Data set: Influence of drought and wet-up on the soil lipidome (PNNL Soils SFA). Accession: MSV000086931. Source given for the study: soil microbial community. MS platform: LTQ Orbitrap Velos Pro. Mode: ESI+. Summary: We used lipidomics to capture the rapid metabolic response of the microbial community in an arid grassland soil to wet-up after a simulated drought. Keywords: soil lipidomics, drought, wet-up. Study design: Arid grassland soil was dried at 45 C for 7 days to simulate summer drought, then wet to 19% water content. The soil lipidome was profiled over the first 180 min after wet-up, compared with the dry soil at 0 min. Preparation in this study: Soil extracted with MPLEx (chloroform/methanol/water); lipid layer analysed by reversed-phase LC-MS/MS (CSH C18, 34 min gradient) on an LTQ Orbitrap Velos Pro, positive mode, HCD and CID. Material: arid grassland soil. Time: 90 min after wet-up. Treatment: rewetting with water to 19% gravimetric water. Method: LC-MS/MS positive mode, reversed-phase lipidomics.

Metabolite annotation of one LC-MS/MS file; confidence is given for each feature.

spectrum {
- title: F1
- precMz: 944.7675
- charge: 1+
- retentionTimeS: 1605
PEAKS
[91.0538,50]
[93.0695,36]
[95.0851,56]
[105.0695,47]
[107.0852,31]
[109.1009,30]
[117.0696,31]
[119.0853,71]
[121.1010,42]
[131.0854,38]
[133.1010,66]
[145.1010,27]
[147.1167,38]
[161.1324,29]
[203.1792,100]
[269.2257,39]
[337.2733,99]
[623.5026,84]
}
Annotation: Level 3: TG 58:10 | C61H98O6 | [M+NH4]+.

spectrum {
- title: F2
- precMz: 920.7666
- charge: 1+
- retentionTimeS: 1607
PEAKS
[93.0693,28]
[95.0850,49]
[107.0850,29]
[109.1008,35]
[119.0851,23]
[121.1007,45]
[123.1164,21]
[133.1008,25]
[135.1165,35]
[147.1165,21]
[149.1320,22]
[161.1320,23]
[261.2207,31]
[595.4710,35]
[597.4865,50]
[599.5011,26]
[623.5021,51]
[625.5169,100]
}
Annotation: Lipid: TG 56:8 (C59H98O6, [M+NH4]+).

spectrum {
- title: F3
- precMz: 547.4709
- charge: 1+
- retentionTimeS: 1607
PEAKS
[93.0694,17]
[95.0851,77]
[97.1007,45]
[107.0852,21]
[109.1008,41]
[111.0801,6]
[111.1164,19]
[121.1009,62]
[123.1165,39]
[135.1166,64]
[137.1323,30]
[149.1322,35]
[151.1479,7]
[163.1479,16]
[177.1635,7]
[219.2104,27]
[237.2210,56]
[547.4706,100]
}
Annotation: Composition C35H63O4+; not identified further. (p = 0.97)

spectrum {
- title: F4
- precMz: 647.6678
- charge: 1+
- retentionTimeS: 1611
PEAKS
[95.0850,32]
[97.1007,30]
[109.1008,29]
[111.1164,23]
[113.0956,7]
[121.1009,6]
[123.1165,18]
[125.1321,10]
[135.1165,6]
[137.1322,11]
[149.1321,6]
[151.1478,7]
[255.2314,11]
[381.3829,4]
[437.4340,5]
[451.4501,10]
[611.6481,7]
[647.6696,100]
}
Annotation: Composition C44H87O2+; not identified further. (p = 0.92)

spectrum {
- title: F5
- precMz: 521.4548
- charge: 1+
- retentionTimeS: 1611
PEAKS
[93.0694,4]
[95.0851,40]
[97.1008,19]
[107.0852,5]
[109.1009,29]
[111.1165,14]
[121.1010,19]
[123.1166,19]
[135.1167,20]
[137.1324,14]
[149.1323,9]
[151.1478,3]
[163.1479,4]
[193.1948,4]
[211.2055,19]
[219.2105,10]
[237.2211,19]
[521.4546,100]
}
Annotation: Composition C33H61O4+; not identified further. (p = 1.00)

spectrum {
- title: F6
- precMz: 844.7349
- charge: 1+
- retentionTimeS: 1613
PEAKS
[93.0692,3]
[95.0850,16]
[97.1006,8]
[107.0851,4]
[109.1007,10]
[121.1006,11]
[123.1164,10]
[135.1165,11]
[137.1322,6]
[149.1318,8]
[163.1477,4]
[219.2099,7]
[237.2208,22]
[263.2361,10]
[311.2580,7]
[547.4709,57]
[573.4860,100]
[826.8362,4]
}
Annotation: triacylglycerol; TG 50:4; C53H94O6; [M+NH4]+.

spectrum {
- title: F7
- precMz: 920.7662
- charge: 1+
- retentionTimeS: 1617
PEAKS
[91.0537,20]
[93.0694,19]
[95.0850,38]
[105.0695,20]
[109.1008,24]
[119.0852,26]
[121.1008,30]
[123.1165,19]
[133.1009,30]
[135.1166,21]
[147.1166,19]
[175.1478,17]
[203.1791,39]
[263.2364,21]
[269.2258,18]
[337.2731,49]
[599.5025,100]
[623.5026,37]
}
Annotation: Lipid: TG 56:8 (C59H98O6, [M+NH4]+).

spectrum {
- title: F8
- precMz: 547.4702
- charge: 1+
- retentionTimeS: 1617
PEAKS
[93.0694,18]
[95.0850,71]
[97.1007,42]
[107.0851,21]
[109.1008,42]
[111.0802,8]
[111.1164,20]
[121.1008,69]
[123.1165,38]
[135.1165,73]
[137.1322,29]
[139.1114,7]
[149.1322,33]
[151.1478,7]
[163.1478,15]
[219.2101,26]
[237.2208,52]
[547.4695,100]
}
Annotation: Composition C35H63O4+; not identified further. (p = 0.97)

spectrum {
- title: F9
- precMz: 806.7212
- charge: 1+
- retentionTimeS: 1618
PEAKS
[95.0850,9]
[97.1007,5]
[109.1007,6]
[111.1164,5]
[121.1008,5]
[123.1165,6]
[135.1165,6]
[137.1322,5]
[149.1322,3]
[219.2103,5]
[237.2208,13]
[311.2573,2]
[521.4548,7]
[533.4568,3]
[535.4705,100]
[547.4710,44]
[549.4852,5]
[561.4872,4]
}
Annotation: Lipid: TG 47:2 (C50H92O6, [M+NH4]+). Sum composition; the individual chains are not resolved.

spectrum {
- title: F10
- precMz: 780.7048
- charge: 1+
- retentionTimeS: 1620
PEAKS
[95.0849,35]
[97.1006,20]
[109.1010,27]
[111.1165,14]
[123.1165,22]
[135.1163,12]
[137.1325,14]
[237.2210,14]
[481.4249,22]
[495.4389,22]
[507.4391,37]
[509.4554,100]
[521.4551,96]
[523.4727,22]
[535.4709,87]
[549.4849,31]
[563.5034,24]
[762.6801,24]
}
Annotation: [M+NH4]+ of TG 45:1, C48H90O6 (rule-based lipid annotation).

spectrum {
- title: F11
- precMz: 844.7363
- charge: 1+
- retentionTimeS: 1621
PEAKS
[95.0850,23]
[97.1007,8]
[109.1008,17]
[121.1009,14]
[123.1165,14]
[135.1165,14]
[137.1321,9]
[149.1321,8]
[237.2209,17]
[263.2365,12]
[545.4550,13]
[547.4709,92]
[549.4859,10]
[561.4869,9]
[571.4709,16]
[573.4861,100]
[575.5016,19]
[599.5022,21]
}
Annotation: triacylglycerol; TG 50:4; C53H94O6; [M+NH4]+.

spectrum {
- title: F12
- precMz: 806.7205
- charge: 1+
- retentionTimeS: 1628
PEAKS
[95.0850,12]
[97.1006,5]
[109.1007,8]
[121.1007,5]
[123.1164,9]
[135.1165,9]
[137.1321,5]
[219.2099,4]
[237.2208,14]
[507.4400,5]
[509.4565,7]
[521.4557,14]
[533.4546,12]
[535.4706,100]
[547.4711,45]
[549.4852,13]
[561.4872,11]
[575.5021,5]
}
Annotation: triacylglycerol; TG 47:2; C50H92O6; [M+NH4]+. Sum composition; the individual chains are not resolved.

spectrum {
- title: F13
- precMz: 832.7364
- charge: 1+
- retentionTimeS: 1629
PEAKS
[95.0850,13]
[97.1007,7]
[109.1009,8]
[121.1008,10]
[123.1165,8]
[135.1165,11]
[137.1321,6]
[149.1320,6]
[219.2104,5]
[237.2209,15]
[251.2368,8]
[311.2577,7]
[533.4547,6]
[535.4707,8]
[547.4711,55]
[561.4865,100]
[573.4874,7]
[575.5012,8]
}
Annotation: [M+NH4]+ of TG 49:3, C52H94O6 (rule-based lipid annotation). Sum composition; the individual chains are not resolved.

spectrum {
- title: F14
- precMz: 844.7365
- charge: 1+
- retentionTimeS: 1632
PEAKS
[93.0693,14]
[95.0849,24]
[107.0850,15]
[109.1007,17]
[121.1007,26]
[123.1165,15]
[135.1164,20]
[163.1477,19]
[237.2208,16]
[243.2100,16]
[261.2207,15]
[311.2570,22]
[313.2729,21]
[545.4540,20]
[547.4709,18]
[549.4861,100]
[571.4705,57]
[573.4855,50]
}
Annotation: triacylglycerol; TG 50:4; C53H94O6; [M+NH4]+. Sum composition; the individual chains are not resolved.

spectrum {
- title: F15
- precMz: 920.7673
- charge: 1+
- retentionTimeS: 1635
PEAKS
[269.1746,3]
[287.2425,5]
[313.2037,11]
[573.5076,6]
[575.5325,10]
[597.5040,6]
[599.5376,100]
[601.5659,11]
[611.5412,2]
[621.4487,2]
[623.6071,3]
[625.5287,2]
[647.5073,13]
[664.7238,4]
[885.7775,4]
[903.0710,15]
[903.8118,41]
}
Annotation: Best ion formula, uncertain: C59H102NO6+.

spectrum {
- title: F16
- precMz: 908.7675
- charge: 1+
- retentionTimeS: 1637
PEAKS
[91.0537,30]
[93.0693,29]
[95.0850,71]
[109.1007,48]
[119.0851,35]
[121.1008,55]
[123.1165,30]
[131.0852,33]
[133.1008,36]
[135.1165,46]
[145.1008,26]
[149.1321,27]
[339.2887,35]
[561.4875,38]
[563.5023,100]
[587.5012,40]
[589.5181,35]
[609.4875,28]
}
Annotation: Level 3: TG 55:7 | C58H98O6 | [M+NH4]+.

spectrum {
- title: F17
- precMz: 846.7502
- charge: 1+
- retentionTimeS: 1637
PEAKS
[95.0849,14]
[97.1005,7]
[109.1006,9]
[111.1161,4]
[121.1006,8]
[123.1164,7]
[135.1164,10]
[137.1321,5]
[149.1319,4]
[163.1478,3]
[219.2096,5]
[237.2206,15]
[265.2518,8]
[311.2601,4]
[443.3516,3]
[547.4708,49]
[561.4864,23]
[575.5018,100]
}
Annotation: triacylglycerol; TG 50:3; C53H96O6; [M+NH4]+. Sum composition; the individual chains are not resolved.

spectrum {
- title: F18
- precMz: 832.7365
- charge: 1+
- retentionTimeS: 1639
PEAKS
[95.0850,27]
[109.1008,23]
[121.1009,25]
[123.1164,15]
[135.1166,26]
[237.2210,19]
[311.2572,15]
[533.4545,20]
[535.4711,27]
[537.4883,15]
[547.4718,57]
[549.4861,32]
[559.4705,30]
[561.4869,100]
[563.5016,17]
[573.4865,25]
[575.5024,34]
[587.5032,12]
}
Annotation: [M+NH4]+ of TG 49:3, C52H94O6 (rule-based lipid annotation). Only the total of carbons and double bonds is known.

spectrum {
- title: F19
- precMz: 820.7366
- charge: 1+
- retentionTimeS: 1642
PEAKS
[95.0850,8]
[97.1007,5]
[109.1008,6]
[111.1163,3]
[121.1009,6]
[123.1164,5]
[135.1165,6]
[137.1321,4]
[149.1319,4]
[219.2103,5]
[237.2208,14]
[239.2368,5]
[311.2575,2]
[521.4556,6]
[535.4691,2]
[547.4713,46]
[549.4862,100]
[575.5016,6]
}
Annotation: Lipid: TG 48:2 (C51H94O6, [M+NH4]+). Sum composition; the individual chains are not resolved.

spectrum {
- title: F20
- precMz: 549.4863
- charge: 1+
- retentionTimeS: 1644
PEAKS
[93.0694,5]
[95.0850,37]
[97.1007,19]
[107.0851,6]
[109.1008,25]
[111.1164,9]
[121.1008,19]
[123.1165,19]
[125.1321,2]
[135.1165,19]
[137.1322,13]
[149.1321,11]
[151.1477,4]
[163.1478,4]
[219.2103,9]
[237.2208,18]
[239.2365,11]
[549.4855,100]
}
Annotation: Composition C35H65O4+; not identified further. (p = 0.99)
